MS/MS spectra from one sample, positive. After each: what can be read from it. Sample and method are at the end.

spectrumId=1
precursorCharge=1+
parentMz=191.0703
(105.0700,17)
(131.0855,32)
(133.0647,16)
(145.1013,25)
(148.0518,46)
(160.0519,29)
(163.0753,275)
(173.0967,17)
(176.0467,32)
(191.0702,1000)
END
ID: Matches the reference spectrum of 3,4-Dimethoxycinnamic acid. Formula C11H12O4, ion [M+H-H2O]+, structure COc1ccc(C=CC(=O)O)cc1OC. Class: Phenylpropanoids and polyketides / Cinnamic acids and derivatives. Elutes at 633 s.
Assigned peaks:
  m/z 105.0700 C8H9+ (C3H2O3 lost)
  m/z 133.0647 C9H9O+ (C2H2O2 lost)
  m/z 148.0518 C9H8O2+•
  m/z 160.0519 C10H8O2+•
  m/z 163.0753 C10H11O2+ (CO lost)
  m/z 176.0467 C10H8O3+•
  m/z 191.0702 C11H11O3+ (precursor)

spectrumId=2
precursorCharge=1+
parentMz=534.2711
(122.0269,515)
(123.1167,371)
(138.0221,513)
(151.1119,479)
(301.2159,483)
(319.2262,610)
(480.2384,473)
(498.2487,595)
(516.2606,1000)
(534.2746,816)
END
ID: Ion formula C25H44NO9S+; adduct and structure open. (p = 0.92). Elutes at 633 s.
Assigned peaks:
  m/z 122.0269 C3H8NO2S+
  m/z 123.1167 C9H15+
  m/z 138.0221 C3H8NO3S+
  m/z 151.1119 C10H15O+
  m/z 301.2159 C20H29O2+
  m/z 319.2262 C20H31O3+
  m/z 516.2606 C25H42NO8S+ (H2O lost)
  m/z 534.2746 C25H44NO9S+ (precursor)

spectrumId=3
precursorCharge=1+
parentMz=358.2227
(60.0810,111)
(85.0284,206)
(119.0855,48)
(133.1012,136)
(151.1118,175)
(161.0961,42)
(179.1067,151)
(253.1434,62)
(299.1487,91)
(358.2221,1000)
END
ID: Level 3: CAR 11:2;O2 | C18H31NO6 | [M+H]+. Elutes at 635 s.
Assigned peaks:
  m/z 60.0810 C3H10N+
  m/z 85.0284 C4H5O2+
  m/z 119.0855 C9H11+
  m/z 133.1012 C10H13+
  m/z 151.1118 C10H15O+
  m/z 161.0961 C11H13O+
  m/z 179.1067 C11H15O2+
  m/z 253.1434 C14H21O4+
  m/z 299.1487 C15H23O6+ (C3H9N lost)
  m/z 358.2221 C18H32NO6+ (precursor)

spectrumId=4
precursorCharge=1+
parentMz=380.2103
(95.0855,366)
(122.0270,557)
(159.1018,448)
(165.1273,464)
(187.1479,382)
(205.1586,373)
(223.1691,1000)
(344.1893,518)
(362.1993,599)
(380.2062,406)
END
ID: C17H34NO6S+; most likely C17H33NO6S as [M+H]+. No structure assigned. Class: Carboxylic acids and derivatives. (p = 0.96). Elutes at 637 s.
Assigned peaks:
  m/z 95.0855 C7H11+
  m/z 122.0270 C3H8NO2S+
  m/z 159.1018 C8H15O3+
  m/z 165.1273 C11H17O+
  m/z 187.1479 C14H19+
  m/z 205.1586 C14H21O+
  m/z 223.1691 C14H23O2+
  m/z 344.1893 C17H30NO4S+ (2 H2O lost)
  m/z 362.1993 C17H32NO5S+ (H2O lost)
  m/z 380.2062 C17H34NO6S+ (precursor)

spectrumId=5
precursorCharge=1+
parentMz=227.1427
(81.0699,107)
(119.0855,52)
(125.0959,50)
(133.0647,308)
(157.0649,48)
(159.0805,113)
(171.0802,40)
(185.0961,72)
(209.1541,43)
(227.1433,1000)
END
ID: Ion formula C16H19O+; adduct and structure open. (p = 1.00). Elutes at 637 s.
Assigned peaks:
  m/z 81.0699 C6H9+
  m/z 119.0855 C9H11+
  m/z 125.0959 C8H13O+
  m/z 133.0647 C9H9O+ (C7H10 lost)
  m/z 157.0649 C11H9O+ (C5H10 lost)
  m/z 159.0805 C11H11O+ (C5H8 lost)
  m/z 171.0802 C12H11O+ (C4H8 lost)
  m/z 185.0961 C13H13O+ (C3H6 lost)
  m/z 227.1433 C16H19O+ (precursor)

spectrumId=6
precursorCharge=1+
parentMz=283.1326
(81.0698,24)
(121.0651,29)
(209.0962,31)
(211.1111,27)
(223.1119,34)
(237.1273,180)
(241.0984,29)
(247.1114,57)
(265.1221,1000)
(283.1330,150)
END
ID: C18H19O3+; most likely C18H18O3 as [M+H]+. No structure assigned. (p = 0.84). Elutes at 640 s.
Assigned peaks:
  m/z 237.1273 C17H17O+ (CH2O2 lost)
  m/z 247.1114 C18H15O+ (2 H2O lost)
  m/z 265.1221 C18H17O2+ (H2O lost)
  m/z 283.1330 C18H19O3+ (precursor)
Ranked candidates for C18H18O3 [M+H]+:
  16% Cc1ccc2c3c1OC1C(=O)C=CC4(O)C(CCCC314)C2
  8% 7-(2H-chromen-3-yl)-3-methylocta-2,4,6-trienoic acid, CC(C=CC=C(C)C1=Cc2ccccc2OC1)=CC(=O)O
  4% C=CC1=C(C)C(=O)C=C2c3ccc(O)c(C)c3CCC21O
  72% none of these

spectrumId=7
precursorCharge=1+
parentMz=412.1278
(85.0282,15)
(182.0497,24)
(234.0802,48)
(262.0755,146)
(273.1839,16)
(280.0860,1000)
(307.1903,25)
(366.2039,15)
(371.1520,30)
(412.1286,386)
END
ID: C16H22N5O6S+; most likely C16H21N5O6S as [M+H]+. No structure assigned. Class: Purine nucleosides. (p = 0.96). Elutes at 641 s.
Assigned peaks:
  m/z 262.0755 C11H12N5OS+
  m/z 280.0860 C11H14N5O2S+
  m/z 412.1286 C16H22N5O6S+ (precursor)
Ranked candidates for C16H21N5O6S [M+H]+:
  15% CSc1nc(NCC=C(C)C(=O)O)c2ncn(C3OC(CO)C(O)C3O)c2n1 (in silico)
  85% none of these

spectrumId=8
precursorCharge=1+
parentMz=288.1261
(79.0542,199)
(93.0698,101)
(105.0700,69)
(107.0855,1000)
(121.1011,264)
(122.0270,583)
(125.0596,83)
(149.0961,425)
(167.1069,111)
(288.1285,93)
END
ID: C13H22NO4S+; most likely C13H21NO4S as [M+H]+. No structure assigned. Class: Carboxylic acids and derivatives. (p = 0.83). Elutes at 642 s.
Assigned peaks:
  m/z 79.0542 C6H7+
  m/z 93.0698 C7H9+
  m/z 105.0700 C8H9+
  m/z 107.0855 C8H11+
  m/z 121.1011 C9H13+
  m/z 122.0270 C3H8NO2S+
  m/z 125.0596 C7H9O2+
  m/z 149.0961 C10H13O+
  m/z 167.1069 C10H15O2+
  m/z 288.1285 C13H22NO4S+ (precursor)

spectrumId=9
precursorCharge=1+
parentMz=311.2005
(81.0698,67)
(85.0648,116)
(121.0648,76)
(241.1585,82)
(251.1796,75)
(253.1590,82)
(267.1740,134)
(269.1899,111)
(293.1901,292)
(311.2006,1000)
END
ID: Ion formula C21H27O2+; adduct and structure open. (p = 1.00). Elutes at 644 s.
Assigned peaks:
  m/z 81.0698 C6H9+
  m/z 85.0648 C5H9O+
  m/z 121.0648 C8H9O+
  m/z 241.1585 C17H21O+ (C4H6O lost)
  m/z 251.1796 C19H23+ (C2H4O2 lost)
  m/z 253.1590 C18H21O+ (C3H6O lost)
  m/z 267.1740 C19H23O+ (C2H4O lost)
  m/z 269.1899 C19H25O+ (C2H2O lost)
  m/z 293.1901 C21H25O+ (H2O lost)
  m/z 311.2006 C21H27O2+ (precursor)

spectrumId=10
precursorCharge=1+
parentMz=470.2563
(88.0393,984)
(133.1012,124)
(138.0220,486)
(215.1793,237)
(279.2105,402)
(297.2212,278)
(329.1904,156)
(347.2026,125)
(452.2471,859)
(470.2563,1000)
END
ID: Best ion formula, uncertain: C24H40NO6S+. Class: Steroids and steroid derivatives. (p = 0.90). Elutes at 645 s.
Assigned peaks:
  m/z 88.0393 C3H6NO2+
  m/z 133.1012 C10H13+
  m/z 138.0220 C3H8NO3S+
  m/z 215.1793 C16H23+
  m/z 279.2105 C21H27+
  m/z 297.2212 C21H29O+
  m/z 347.2026 C21H31O2S+
  m/z 452.2471 C24H38NO5S+ (H2O lost)
  m/z 470.2563 C24H40NO6S+ (precursor)

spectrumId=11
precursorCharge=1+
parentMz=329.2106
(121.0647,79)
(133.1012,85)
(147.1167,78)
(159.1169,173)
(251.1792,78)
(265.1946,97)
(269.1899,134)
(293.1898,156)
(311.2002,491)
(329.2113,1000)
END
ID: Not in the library, but it fragments like medrysone (CC(=O)C1CCC2C3CC(C)=C4CC(=O)CCC4(C)C3C(O)CC12C) offset by -16.0313 = -CH4. Ion C21H29O3+, neutral C21H28O3. The scaffold is a hypothesis. Elutes at 645 s.
Assigned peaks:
  m/z 121.0647 C8H9O+
  m/z 133.1012 C10H13+
  m/z 147.1167 C11H15+
  m/z 159.1169 C12H15+
  m/z 251.1792 C19H23+ (C2H6O3 lost)
  m/z 269.1899 C19H25O+ (C2H4O2 lost)
  m/z 293.1898 C21H25O+ (2 H2O lost)
  m/z 311.2002 C21H27O2+ (H2O lost)
  m/z 329.2113 C21H29O3+ (precursor)

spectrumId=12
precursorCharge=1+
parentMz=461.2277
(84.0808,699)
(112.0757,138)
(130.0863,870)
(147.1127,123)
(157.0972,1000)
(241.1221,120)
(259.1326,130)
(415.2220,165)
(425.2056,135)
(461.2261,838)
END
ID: C24H33N2O7+; most likely C24H32N2O7 as [M+H]+. No structure assigned. (p = 0.72). Elutes at 646 s.
Assigned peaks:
  m/z 84.0808 C5H10N+
  m/z 112.0757 C6H10NO+
  m/z 130.0863 C6H12NO2+
  m/z 147.1127 C6H15N2O2+
  m/z 157.0972 C7H13N2O2+
  m/z 241.1221 C16H17O2+
  m/z 259.1326 C16H19O3+
  m/z 415.2220 C23H31N2O5+ (CH2O2 lost)
  m/z 425.2056 C24H29N2O5+ (2 H2O lost)
  m/z 461.2261 C24H33N2O7+ (precursor)

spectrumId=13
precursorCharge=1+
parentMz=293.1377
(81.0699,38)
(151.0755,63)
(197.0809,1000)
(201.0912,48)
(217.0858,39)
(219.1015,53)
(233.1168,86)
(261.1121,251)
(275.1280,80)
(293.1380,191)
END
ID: Ion formula C16H21O5+; adduct and structure open. (p = 0.99). Elutes at 647 s.
Assigned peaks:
  m/z 151.0755 C9H11O2+
  m/z 197.0809 C10H13O4+ (C6H8O lost)
  m/z 201.0912 C13H13O2+ (C3H8O3 lost)
  m/z 219.1015 C13H15O3+ (C3H6O2 lost)
  m/z 233.1168 C14H17O3+ (C2H4O2 lost)
  m/z 261.1121 C15H17O4+ (CH4O lost)
  m/z 275.1280 C16H19O4+ (H2O lost)
  m/z 293.1380 C16H21O5+ (precursor)
Ranked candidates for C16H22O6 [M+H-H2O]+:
  28% COc1c(O)c(C)c(CC=C(C)CCC(=O)O)c(O)c1OC
  10% COc1c(O)c(C)c2c(c1OC)OC(C)(CCC(=O)O)CC2
  62% none of these

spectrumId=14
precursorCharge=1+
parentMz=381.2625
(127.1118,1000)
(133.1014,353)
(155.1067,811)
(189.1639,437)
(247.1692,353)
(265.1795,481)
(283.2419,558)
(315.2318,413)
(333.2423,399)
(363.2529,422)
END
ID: Best ion formula, uncertain: C22H37O5+. (p = 0.78). Elutes at 648 s.
Assigned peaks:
  m/z 127.1118 C8H15O+
  m/z 133.1014 C10H13+
  m/z 155.1067 C9H15O2+
  m/z 189.1639 C14H21+
  m/z 247.1692 C16H23O2+
  m/z 265.1795 C16H25O3+
  m/z 283.2419 C21H31+ (CH6O5 lost)
  m/z 315.2318 C21H31O2+ (CH6O3 lost)
  m/z 333.2423 C21H33O3+ (CH4O2 lost)
  m/z 363.2529 C22H35O4+ (H2O lost)

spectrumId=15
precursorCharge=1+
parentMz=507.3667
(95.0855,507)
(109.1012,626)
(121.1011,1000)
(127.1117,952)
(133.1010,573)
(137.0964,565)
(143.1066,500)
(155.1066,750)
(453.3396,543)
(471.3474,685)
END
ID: Ion formula C30H51O6+; adduct and structure open. Class: Prenol lipids. (p = 0.96). Elutes at 648 s.
Assigned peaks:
  m/z 95.0855 C7H11+
  m/z 109.1012 C8H13+
  m/z 121.1011 C9H13+
  m/z 127.1117 C8H15O+
  m/z 133.1010 C10H13+
  m/z 137.0964 C9H13O+
  m/z 143.1066 C8H15O2+
  m/z 155.1066 C9H15O2+
  m/z 471.3474 C30H47O4+ (2 H2O lost)

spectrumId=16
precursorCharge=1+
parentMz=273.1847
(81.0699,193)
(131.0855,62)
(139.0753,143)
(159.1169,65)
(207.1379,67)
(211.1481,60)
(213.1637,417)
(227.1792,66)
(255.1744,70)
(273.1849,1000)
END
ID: Ion formula C18H25O2+; adduct and structure open. (p = 1.00). Elutes at 652 s.
Assigned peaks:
  m/z 81.0699 C6H9+
  m/z 131.0855 C10H11+
  m/z 139.0753 C8H11O2+
  m/z 159.1169 C12H15+
  m/z 207.1379 C13H19O2+ (C5H6 lost)
  m/z 211.1481 C16H19+ (C2H6O2 lost)
  m/z 213.1637 C16H21+ (C2H4O2 lost)
  m/z 227.1792 C17H23+ (CH2O2 lost)
  m/z 255.1744 C18H23O+ (H2O lost)
  m/z 273.1849 C18H25O2+ (precursor)

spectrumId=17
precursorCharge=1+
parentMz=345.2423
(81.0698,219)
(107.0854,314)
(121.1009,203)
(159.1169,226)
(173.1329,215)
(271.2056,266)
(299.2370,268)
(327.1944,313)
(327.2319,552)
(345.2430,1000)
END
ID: Ion formula C22H33O3+; adduct and structure open. (p = 0.99). Elutes at 652 s.
Assigned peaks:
  m/z 81.0698 C6H9+
  m/z 107.0854 C8H11+
  m/z 121.1009 C9H13+
  m/z 159.1169 C12H15+
  m/z 173.1329 C13H17+
  m/z 271.2056 C19H27O+ (C3H6O2 lost)
  m/z 299.2370 C21H31O+ (CH2O2 lost)
  m/z 327.2319 C22H31O2+ (H2O lost)
  m/z 345.2430 C22H33O3+ (precursor)

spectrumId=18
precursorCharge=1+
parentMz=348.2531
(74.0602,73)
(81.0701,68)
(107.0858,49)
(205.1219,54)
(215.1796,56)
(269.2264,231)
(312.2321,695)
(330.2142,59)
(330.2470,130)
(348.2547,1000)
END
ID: Ion formula C21H34NO3+; adduct and structure open. (p = 0.98). Elutes at 654 s.
Assigned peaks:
  m/z 74.0602 C3H8NO+
  m/z 81.0701 C6H9+
  m/z 107.0858 C8H11+
  m/z 205.1219 C13H17O2+
  m/z 215.1796 C16H23+
  m/z 269.2264 C20H29+ (CH5NO3 lost)
  m/z 312.2321 C21H30NO+ (2 H2O lost)
  m/z 348.2547 C21H34NO3+ (precursor)

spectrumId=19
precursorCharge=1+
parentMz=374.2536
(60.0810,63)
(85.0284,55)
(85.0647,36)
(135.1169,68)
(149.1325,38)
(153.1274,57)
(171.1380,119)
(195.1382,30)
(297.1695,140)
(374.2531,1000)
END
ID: C19H36NO6+; most likely C19H35NO6 as [M+H]+. No structure assigned. Class: Fatty Acyls. (p = 0.91). Elutes at 654 s.
Assigned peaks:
  m/z 60.0810 C3H10N+
  m/z 85.0284 C4H5O2+
  m/z 85.0647 C5H9O+
  m/z 135.1169 C10H15+
  m/z 149.1325 C11H17+
  m/z 153.1274 C10H17O+
  m/z 171.1380 C10H19O2+
  m/z 195.1382 C12H19O2+
  m/z 297.1695 C16H25O5+ (C3H11NO lost)
  m/z 374.2531 C19H36NO6+ (precursor)

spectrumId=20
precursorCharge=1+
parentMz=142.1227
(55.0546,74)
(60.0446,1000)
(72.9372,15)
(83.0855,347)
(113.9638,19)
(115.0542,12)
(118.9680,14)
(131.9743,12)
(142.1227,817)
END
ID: C8H16NO+; most likely C8H15NO as [M+H]+. No structure assigned. (p = 0.92). Elutes at 658 s.
Assigned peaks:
  m/z 55.0546 C4H7+ (C4H9NO lost)
  m/z 60.0446 C2H6NO+ (C6H10 lost)
  m/z 83.0855 C6H11+ (C2H5NO lost)
  m/z 142.1227 C8H16NO+ (precursor)
Ranked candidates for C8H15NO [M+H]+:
  47% N-Cyclohexylacetamide, CC(=O)NC1CCCCC1
  53% none of these

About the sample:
Species: Homo sapiens
Method: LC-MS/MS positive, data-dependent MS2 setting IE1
Material: meconium
Title: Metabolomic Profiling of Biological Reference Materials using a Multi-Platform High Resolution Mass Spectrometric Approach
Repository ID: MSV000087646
